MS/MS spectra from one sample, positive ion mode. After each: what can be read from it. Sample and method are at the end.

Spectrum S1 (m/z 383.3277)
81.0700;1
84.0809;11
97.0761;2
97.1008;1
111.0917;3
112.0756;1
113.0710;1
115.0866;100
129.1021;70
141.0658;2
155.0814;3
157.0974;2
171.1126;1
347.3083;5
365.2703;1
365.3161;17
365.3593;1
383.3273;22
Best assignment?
Likely formula C22H42N2O3 ([M+H]+, ion C22H43N2O3+). tR 5.4 min.
Candidates for C22H42N2O3 [M+H]+, with the chance of each: CCCCCCCCCCCCCCC(O)CC(=O)NC1CCCNC1=O (in silico), p=0.22; none of these, p=0.78
Peak formulas, by exact mass: 84.0809 C5H10N+; 115.0866 C5H11N2O+; 129.1021 C6H13N2O+; 365.3161 C22H41N2O2+; 383.3273 precursor

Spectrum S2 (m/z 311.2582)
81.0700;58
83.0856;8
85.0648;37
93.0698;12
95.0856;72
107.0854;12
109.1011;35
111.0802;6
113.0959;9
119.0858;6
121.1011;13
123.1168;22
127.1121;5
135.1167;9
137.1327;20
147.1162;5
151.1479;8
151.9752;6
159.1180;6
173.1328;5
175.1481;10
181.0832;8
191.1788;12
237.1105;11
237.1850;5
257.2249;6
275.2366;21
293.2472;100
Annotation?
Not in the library, but it fragments like FA 20:2 offset by +1.9793 = +O -CH2. Ion C19H35O3+, neutral C19H34O3. The formula is firmer than the structure. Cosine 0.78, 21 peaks. tR 5.4 min.
Peak formulas, by exact mass: 81.0700 C6H9+; 83.0856 C6H11+; 85.0648 C5H9O+; 93.0698 C7H9+; 95.0856 C7H11+; 107.0854 C8H11+; 109.1011 C8H13+; 111.0802 C7H11O+; 113.0959 C7H13O+; 119.0858 C9H11+; 121.1011 C9H13+; 123.1168 C9H15+; 135.1167 C10H15+; 137.1327 C10H17+; 147.1162 C11H15+; 151.1479 C11H19+; 191.1788 C14H23+; 275.2366 C19H31O+; 293.2472 C19H33O2+

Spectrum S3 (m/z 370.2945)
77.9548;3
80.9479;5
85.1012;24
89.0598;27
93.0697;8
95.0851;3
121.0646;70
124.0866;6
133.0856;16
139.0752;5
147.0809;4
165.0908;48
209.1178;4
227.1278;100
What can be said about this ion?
Likely formula C21H36O4 ([M+NH4]+, ion C21H40NO4+). Class: Phenol ethers. tR 5.4 min.
Candidates for C21H36O4 [M+NH4]+, with the chance of each: CCCCCCC(C)(C)c1ccc(OCCOCCOCCO)cc1, p=0.29; none of these, p=0.71
Peak formulas, by exact mass: 85.1012 C6H13+; 93.0697 C7H9+; 121.0646 C8H9O+; 139.0752 C8H11O2+; 147.0809 C10H11O+; 165.0908 C10H13O2+; 227.1278 C12H19O4+

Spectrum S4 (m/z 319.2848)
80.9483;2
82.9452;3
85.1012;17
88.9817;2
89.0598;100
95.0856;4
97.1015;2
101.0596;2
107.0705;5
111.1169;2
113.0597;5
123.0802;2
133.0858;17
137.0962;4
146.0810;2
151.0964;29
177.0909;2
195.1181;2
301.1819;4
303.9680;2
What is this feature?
[M+H]+ of C18H38O4. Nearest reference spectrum Triethylene Glycol Monododecyl Ether, C(CCCCC)CCCCCCOCCOCCOCCO; the fit is partial, so an isomer is as likely. Chain, branch and double-bond positions are not determined. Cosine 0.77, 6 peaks. tR 5.5 min.
Peak formulas, by exact mass: 85.1012 C6H13+; 97.1015 C7H13+; 107.0705 C4H11O3+; 151.0964 C6H15O4+

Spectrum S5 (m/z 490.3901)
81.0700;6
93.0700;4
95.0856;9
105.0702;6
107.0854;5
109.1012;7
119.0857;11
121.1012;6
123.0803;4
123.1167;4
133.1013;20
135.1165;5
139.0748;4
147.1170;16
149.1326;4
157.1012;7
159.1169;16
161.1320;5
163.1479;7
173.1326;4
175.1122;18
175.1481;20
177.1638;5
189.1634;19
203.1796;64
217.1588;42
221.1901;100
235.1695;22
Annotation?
Likely formula C30H48O4 ([M+NH4]+, ion C30H52NO4+). tR 5.6 min.
Peak formulas, by exact mass: 81.0700 C6H9+; 95.0856 C7H11+; 105.0702 C8H9+; 107.0854 C8H11+; 109.1012 C8H13+; 119.0857 C9H11+; 121.1012 C9H13+; 123.1167 C9H15+; 133.1013 C10H13+; 135.1165 C10H15+; 139.0748 C8H11O2+; 147.1170 C11H15+; 149.1326 C11H17+; 157.1012 C12H13+; 159.1169 C12H15+; 161.1320 C12H17+; 163.1479 C12H19+; 173.1326 C13H17+; 175.1122 C12H15O+; 175.1481 C13H19+; 177.1638 C13H21+; 189.1634 C14H21+; 203.1796 C15H23+; 217.1588 C15H21O+; 221.1901 C15H25O+; 235.1695 C15H23O2+

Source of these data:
Organism or sample type: Eutypa lata
Mass spectrometer: Q Exactive
Preparation in this study: Fungal culture extracts analysed by LC-MS on a Q Exactive.
Treatment: iron added
Extract: culture extract
Data set: Fungal siderophores with iron-addition
MassIVE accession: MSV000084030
